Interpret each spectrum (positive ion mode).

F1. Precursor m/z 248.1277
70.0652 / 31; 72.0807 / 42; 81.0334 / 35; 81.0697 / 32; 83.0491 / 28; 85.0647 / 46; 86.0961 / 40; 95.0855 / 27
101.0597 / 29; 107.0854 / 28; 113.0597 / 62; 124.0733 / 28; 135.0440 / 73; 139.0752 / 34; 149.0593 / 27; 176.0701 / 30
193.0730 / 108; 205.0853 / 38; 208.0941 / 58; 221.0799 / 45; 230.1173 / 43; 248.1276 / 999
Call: The ion is C14H18NO3+. (p = 0.92). tR 1.1 min.
Fragment ions: m/z 70.0652 C4H8N+; m/z 72.0807 C4H10N+; m/z 81.0334 C5H5O+; m/z 81.0697 C6H9+; m/z 83.0491 C5H7O+; m/z 85.0647 C5H9O+; m/z 86.0961 C5H12N+; m/z 95.0855 C7H11+; m/z 101.0597 C5H9O2+; m/z 107.0854 C8H11+; m/z 113.0597 C6H9O2+; m/z 135.0440 C8H7O2+; m/z 139.0752 C8H11O2+; m/z 149.0593 C9H9O2+; m/z 176.0701 C10H10NO2+; m/z 193.0730 C10H11NO3+•; m/z 205.0853 C12H13O3+; m/z 230.1173 C14H16NO2+; m/z 248.1276 C14H18NO3+ (precursor)

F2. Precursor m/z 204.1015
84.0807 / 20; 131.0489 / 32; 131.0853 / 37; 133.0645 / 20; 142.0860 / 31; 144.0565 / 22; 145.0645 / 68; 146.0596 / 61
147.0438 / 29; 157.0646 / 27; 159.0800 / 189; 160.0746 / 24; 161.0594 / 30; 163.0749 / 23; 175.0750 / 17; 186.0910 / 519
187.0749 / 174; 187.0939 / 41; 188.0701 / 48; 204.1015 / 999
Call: The ion is C12H14NO2+. (p = 1.00). tR 1.3 min.
Fragment ions: m/z 131.0489 C9H7O+; m/z 131.0853 C10H11+; m/z 145.0645 C10H9O+; m/z 146.0596 C9H8NO+; m/z 147.0438 C9H7O2+; m/z 157.0646 C11H9O+; m/z 159.0800 C11H11O+; m/z 160.0746 C10H10NO+; m/z 161.0594 C10H9O2+; m/z 163.0749 C10H11O2+; m/z 186.0910 C12H12NO+; m/z 187.0749 C12H11O2+; m/z 188.0701 C11H10NO2+; m/z 204.1015 C12H14NO2+ (precursor)

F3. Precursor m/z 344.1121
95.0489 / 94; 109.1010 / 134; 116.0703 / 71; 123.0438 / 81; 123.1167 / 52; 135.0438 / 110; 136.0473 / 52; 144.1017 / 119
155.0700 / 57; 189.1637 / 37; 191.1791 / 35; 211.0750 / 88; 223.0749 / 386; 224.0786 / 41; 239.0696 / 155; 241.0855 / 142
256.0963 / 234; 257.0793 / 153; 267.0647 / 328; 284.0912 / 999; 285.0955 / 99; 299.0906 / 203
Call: The ion is C18H18NO6+. (p = 0.94). tR 1.4 min.
Fragment ions: m/z 95.0489 C6H7O+; m/z 109.1010 C8H13+; m/z 116.0703 C5H10NO2+; m/z 123.0438 C7H7O2+; m/z 135.0438 C8H7O2+; m/z 155.0700 C8H11O3+; m/z 211.0750 C14H11O2+; m/z 223.0749 C15H11O2+; m/z 239.0696 C15H11O3+; m/z 241.0855 C15H13O3+; m/z 256.0963 C15H14NO3+; m/z 267.0647 C16H11O4+; m/z 284.0912 C16H14NO4+; m/z 299.0906 C17H15O5+

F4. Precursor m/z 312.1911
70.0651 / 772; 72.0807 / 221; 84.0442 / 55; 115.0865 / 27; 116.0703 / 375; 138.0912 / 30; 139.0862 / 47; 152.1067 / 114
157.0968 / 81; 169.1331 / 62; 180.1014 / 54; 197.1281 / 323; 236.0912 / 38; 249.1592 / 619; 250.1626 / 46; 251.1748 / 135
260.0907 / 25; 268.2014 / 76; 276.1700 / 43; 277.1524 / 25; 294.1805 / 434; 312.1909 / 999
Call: Ion formula probably C15H26N3O4+. (p = 0.81). tR 1.4 min.
Fragment ions: m/z 70.0651 C4H8N+; m/z 72.0807 C4H10N+; m/z 84.0442 C4H6NO+; m/z 116.0703 C5H10NO2+; m/z 139.0862 C7H11N2O+; m/z 152.1067 C9H14NO+; m/z 157.0968 C7H13N2O2+; m/z 169.1331 C9H17N2O+; m/z 180.1014 C10H14NO2+; m/z 197.1281 C10H17N2O2+; m/z 249.1592 C14H21N2O2+; m/z 251.1748 C14H23N2O2+; m/z 268.2014 C14H26N3O2+; m/z 276.1700 C15H22N3O2+; m/z 294.1805 C15H24N3O3+; m/z 312.1909 C15H26N3O4+ (precursor)

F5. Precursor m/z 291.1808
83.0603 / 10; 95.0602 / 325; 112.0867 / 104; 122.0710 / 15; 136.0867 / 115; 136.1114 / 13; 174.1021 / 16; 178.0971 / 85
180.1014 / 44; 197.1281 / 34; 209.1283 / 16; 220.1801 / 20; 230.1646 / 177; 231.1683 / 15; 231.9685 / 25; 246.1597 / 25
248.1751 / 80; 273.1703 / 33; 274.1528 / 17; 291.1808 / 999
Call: Ion formula probably C15H23N4O2+. (p = 0.76). tR 1.6 min.
Fragment ions: m/z 95.0602 C5H7N2+; m/z 112.0867 C5H10N3+; m/z 122.0710 C6H8N3+; m/z 136.0867 C7H10N3+; m/z 136.1114 C9H14N+; m/z 174.1021 C10H12N3+; m/z 178.0971 C9H12N3O+; m/z 180.1014 C10H14NO2+; m/z 197.1281 C10H17N2O2+; m/z 209.1283 C11H17N2O2+; m/z 220.1801 C13H22N3+; m/z 230.1646 C14H20N3+; m/z 246.1597 C14H20N3O+; m/z 248.1751 C14H22N3O+; m/z 273.1703 C15H21N4O+; m/z 291.1808 C15H23N4O2+ (precursor)

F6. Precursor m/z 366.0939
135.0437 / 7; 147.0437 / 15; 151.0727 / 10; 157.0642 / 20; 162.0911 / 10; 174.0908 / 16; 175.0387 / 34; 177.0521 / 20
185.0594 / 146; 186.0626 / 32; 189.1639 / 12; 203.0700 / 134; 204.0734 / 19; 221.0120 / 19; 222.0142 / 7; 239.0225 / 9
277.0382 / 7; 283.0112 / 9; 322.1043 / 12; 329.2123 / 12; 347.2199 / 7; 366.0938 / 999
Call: The ion is C18H17NNaO6+. This ion alone may not settle the call. (p = 0.92). tR 1.7 min.
Fragment ions: m/z 135.0437 C8H7O2+; m/z 147.0437 C9H7O2+; m/z 157.0642 C11H9O+; m/z 162.0911 C10H12NO+; m/z 174.0908 C11H12NO+; m/z 175.0387 C10H7O3+; m/z 177.0521 C8H10NaO3+; m/z 185.0594 C12H9O2+; m/z 203.0700 C12H11O3+; m/z 322.1043 C17H17NNaO4+; m/z 366.0938 C18H17NNaO6+ (precursor)

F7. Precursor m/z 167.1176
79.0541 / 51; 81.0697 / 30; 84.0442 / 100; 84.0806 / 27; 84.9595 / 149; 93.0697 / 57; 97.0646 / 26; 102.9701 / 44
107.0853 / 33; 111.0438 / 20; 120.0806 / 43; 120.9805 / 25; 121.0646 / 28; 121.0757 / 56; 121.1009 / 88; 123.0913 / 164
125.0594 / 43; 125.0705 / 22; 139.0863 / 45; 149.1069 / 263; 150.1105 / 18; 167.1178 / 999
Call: The ion is C9H15N2O+. (p = 0.99). tR 1.8 min.
Fragment ions: m/z 79.0541 C6H7+; m/z 81.0697 C6H9+; m/z 84.0442 C4H6NO+; m/z 84.0806 C5H10N+; m/z 93.0697 C7H9+; m/z 97.0646 C6H9O+; m/z 107.0853 C8H11+; m/z 120.0806 C8H10N+; m/z 121.0646 C8H9O+; m/z 121.0757 C7H9N2+; m/z 123.0913 C7H11N2+; m/z 125.0705 C6H9N2O+; m/z 139.0863 C7H11N2O+; m/z 149.1069 C9H13N2+; m/z 167.1178 C9H15N2O+ (precursor)

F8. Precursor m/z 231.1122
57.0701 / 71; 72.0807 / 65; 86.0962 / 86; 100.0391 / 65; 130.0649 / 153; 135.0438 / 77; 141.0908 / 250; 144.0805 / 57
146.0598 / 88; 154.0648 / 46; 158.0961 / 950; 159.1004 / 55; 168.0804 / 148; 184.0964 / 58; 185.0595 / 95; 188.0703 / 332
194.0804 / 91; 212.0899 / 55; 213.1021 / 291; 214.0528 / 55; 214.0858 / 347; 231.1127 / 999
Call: Tentative: Tetrahydroharman-3-carboxylic acid (C13H14N2O2, [M+H]+), CC1NC(C(=O)O)Cc2c1[nH]c1ccccc21, or a close isomer. tR 1.9 min.
Fragment ions: m/z 130.0649 C9H8N+; m/z 144.0805 C10H10N+; m/z 146.0598 C9H8NO+; m/z 154.0648 C11H8N+; m/z 158.0961 C11H12N+; m/z 168.0804 C12H10N+; m/z 188.0703 C11H10NO2+; m/z 214.0858 C13H12NO2+; m/z 231.1127 C13H15N2O2+ (precursor)

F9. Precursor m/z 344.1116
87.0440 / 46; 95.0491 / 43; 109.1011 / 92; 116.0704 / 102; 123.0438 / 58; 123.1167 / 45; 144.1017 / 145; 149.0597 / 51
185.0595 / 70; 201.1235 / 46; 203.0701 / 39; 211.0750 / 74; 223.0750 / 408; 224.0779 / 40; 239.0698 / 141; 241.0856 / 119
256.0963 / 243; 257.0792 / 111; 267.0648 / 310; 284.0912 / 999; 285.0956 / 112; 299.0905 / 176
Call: The ion is C18H18NO6+. (p = 0.94). tR 1.9 min.
Fragment ions: m/z 87.0440 C4H7O2+; m/z 95.0491 C6H7O+; m/z 109.1011 C8H13+; m/z 116.0704 C5H10NO2+; m/z 123.0438 C7H7O2+; m/z 149.0597 C9H9O2+; m/z 185.0595 C12H9O2+; m/z 211.0750 C14H11O2+; m/z 223.0750 C15H11O2+; m/z 239.0698 C15H11O3+; m/z 241.0856 C15H13O3+; m/z 256.0963 C15H14NO3+; m/z 267.0648 C16H11O4+; m/z 284.0912 C16H14NO4+; m/z 299.0905 C17H15O5+

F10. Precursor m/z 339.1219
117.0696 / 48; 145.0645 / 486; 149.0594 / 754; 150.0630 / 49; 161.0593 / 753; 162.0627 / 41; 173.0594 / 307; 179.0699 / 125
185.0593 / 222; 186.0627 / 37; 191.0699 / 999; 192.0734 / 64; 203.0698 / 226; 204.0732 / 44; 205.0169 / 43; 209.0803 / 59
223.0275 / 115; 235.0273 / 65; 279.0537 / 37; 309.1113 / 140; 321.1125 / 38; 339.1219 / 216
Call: The ion is C20H19O5+. (p = 1.00). tR 2.0 min.
Fragment ions: m/z 117.0696 C9H9+; m/z 145.0645 C10H9O+; m/z 149.0594 C9H9O2+; m/z 161.0593 C10H9O2+; m/z 173.0594 C11H9O2+; m/z 179.0699 C10H11O3+; m/z 185.0593 C12H9O2+; m/z 191.0699 C11H11O3+; m/z 203.0698 C12H11O3+; m/z 209.0803 C11H13O4+; m/z 309.1113 C19H17O4+; m/z 339.1219 C20H19O5+ (precursor)

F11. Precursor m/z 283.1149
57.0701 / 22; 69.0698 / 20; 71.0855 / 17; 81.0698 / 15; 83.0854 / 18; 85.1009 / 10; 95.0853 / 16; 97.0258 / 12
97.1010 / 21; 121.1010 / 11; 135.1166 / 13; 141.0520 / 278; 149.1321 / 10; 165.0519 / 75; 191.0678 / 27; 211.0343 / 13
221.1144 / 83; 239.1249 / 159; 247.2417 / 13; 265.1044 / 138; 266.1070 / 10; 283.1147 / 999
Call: C12H20NaO6+; most likely C12H20O6 as [M+Na]+. No structure assigned. (p = 0.99). tR 2.1 min.
Fragment ions: m/z 57.0701 C4H9+; m/z 69.0698 C5H9+; m/z 71.0855 C5H11+; m/z 81.0698 C6H9+; m/z 83.0854 C6H11+; m/z 95.0853 C7H11+; m/z 97.0258 C3H6NaO2+; m/z 97.1010 C7H13+; m/z 135.1166 C10H15+; m/z 141.0520 C5H10NaO3+; m/z 165.0519 C7H10NaO3+; m/z 191.0678 C9H12NaO3+; m/z 221.1144 C11H18NaO3+; m/z 239.1249 C11H20NaO4+; m/z 265.1044 C12H18NaO5+; m/z 283.1147 C12H20NaO6+ (precursor)

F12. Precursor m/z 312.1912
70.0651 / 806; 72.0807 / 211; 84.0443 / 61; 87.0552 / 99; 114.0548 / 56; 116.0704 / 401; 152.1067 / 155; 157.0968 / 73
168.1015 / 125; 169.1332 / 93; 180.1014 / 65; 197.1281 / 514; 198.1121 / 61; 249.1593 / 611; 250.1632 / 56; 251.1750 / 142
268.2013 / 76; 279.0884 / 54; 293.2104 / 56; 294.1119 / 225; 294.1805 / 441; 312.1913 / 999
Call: Ion formula probably C15H26N3O4+. (p = 0.81). tR 2.1 min.
Fragment ions: m/z 70.0651 C4H8N+; m/z 72.0807 C4H10N+; m/z 84.0443 C4H6NO+; m/z 87.0552 C3H7N2O+; m/z 114.0548 C5H8NO2+; m/z 116.0704 C5H10NO2+; m/z 152.1067 C9H14NO+; m/z 157.0968 C7H13N2O2+; m/z 168.1015 C9H14NO2+; m/z 169.1332 C9H17N2O+; m/z 180.1014 C10H14NO2+; m/z 197.1281 C10H17N2O2+; m/z 198.1121 C10H16NO3+; m/z 249.1593 C14H21N2O2+; m/z 251.1750 C14H23N2O2+; m/z 268.2013 C14H26N3O2+; m/z 294.1805 C15H24N3O3+; m/z 312.1913 C15H26N3O4+ (precursor)

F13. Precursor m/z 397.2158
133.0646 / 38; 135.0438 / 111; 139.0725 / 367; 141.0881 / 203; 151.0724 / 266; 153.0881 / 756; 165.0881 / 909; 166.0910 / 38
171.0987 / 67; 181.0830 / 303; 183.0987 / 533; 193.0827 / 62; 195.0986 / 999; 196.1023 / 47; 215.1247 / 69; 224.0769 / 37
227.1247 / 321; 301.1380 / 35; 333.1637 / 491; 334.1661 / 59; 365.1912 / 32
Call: No confident match or formula. tR 2.3 min.

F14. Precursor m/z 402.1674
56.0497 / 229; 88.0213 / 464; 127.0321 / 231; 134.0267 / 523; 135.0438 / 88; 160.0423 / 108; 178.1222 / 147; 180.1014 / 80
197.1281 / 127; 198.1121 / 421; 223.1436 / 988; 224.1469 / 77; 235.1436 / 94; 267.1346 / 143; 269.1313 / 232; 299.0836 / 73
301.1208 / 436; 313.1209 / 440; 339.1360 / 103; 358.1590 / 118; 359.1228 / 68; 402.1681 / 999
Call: C17H28N3O6S+; most likely C17H27N3O6S as [M+H]+. No structure assigned. Likely class: Carboxylic acids and derivatives. (p = 0.92). tR 2.4 min.
Fragment ions: m/z 56.0497 C3H6N+; m/z 88.0213 C3H6NS+; m/z 127.0321 C5H7N2S+; m/z 134.0267 C4H8NO2S+; m/z 135.0438 C8H7O2+; m/z 160.0423 C6H10NO2S+; m/z 178.1222 C11H16NO+; m/z 180.1014 C10H14NO2+; m/z 197.1281 C10H17N2O2+; m/z 198.1121 C10H16NO3+; m/z 223.1436 C12H19N2O2+; m/z 235.1436 C13H19N2O2+; m/z 269.1313 C13H21N2O2S+; m/z 299.0836 C16H15N2O2S+; m/z 301.1208 C13H21N2O4S+; m/z 313.1209 C14H21N2O4S+; m/z 339.1360 C16H23N2O4S+; m/z 402.1681 C17H28N3O6S+ (precursor)

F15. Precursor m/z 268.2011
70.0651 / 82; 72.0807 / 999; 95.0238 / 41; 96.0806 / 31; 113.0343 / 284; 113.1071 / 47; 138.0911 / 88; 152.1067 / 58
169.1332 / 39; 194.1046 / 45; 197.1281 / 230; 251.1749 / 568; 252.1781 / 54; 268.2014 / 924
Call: C14H26N3O2+; most likely C14H25N3O2 as [M+H]+. No structure assigned. (p = 0.73). tR 2.4 min.
Fragment ions: m/z 70.0651 C4H8N+; m/z 72.0807 C4H10N+; m/z 95.0238 C4H3N2O+; m/z 113.0343 C4H5N2O2+; m/z 113.1071 C6H13N2+; m/z 138.0911 C8H12NO+; m/z 152.1067 C9H14NO+; m/z 197.1281 C10H17N2O2+; m/z 251.1749 C14H23N2O2+; m/z 268.2014 C14H26N3O2+ (precursor)

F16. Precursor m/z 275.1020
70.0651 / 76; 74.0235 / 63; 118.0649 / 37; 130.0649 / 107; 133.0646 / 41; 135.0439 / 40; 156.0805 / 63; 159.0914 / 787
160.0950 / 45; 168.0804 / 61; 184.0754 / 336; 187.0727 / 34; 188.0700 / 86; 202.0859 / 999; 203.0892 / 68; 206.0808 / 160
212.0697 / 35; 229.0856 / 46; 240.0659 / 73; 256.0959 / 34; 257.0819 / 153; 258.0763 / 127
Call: Level 4: C14H14N2O4 | [M+H]+. tR 2.5 min.
Fragment ions: m/z 70.0651 C4H8N+; m/z 74.0235 C2H4NO2+; m/z 130.0649 C9H8N+; m/z 133.0646 C9H9O+; m/z 135.0439 C8H7O2+; m/z 156.0805 C11H10N+; m/z 159.0914 C10H11N2+; m/z 168.0804 C12H10N+; m/z 184.0754 C12H10NO+; m/z 188.0700 C11H10NO2+; m/z 202.0859 C12H12NO2+; m/z 206.0808 C11H12NO3+; m/z 240.0659 C14H10NO3+; m/z 258.0763 C14H12NO4+

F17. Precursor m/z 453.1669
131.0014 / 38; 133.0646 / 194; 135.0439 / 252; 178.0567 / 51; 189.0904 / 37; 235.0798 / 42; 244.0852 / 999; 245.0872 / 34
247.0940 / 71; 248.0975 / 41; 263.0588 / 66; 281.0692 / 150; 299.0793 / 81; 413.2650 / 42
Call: No annotation. tR 2.5 min.

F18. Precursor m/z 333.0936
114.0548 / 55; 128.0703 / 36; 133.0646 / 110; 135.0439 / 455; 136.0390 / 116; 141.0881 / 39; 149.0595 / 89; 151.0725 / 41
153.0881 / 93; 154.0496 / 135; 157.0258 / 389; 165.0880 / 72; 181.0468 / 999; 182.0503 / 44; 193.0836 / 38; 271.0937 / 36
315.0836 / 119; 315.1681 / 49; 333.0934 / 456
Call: C15H18NaO7+; most likely C15H18O7 as [M+Na]+. No structure assigned. (p = 0.95). tR 2.6 min.
Fragment ions: m/z 133.0646 C9H9O+; m/z 135.0439 C8H7O2+; m/z 149.0595 C9H9O2+; m/z 151.0725 C7H12NaO2+; m/z 153.0881 C7H14NaO2+; m/z 157.0258 C8H6NaO2+; m/z 165.0880 C8H14NaO2+; m/z 181.0468 C7H10NaO4+; m/z 315.0836 C15H16NaO6+; m/z 333.0934 C15H18NaO7+ (precursor)

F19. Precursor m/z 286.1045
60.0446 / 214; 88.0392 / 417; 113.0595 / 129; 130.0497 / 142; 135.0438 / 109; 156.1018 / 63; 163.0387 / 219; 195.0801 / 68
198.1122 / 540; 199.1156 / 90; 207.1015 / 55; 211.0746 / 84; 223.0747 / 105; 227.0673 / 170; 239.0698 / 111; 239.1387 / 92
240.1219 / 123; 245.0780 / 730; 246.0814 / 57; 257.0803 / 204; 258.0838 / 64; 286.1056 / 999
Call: The ion is C14H17NNaO4+. This ion alone may not settle the call. (p = 0.97). tR 2.7 min.
Fragment ions: m/z 60.0446 C2H6NO+; m/z 88.0392 C3H6NO2+; m/z 113.0595 C6H9O2+; m/z 130.0497 C5H8NO3+; m/z 135.0438 C8H7O2+; m/z 156.1018 C8H14NO2+; m/z 163.0387 C9H7O3+; m/z 195.0801 C14H11O+; m/z 198.1122 C10H16NO3+; m/z 207.1015 C12H15O3+; m/z 211.0746 C14H11O2+; m/z 227.0673 C12H12NaO3+; m/z 245.0780 C12H14NaO4+; m/z 286.1056 C14H17NNaO4+ (precursor)

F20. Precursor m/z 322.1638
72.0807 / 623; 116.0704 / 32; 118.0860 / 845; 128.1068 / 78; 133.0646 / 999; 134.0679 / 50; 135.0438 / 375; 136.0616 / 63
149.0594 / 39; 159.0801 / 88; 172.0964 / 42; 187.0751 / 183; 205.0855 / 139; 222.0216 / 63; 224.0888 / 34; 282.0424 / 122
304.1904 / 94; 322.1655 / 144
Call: C17H24NO5+; most likely C17H23NO5 as [M+H]+. No structure assigned. (p = 0.95). tR 2.7 min.
Fragment ions: m/z 72.0807 C4H10N+; m/z 118.0860 C5H12NO2+; m/z 128.1068 C7H14NO+; m/z 133.0646 C9H9O+; m/z 135.0438 C8H7O2+; m/z 159.0801 C11H11O+; m/z 172.0964 C8H14NO3+; m/z 187.0751 C12H11O2+; m/z 205.0855 C12H13O3+; m/z 322.1655 C17H24NO5+ (precursor)

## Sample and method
Species: Alternaria
Instrument: Q Exactive
Extract: ethyl acetate
Time: 3 weeks
Method: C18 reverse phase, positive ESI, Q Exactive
Material: fungal culture extract
Title: Chemical and Genetic Fungal Diversity
MassIVE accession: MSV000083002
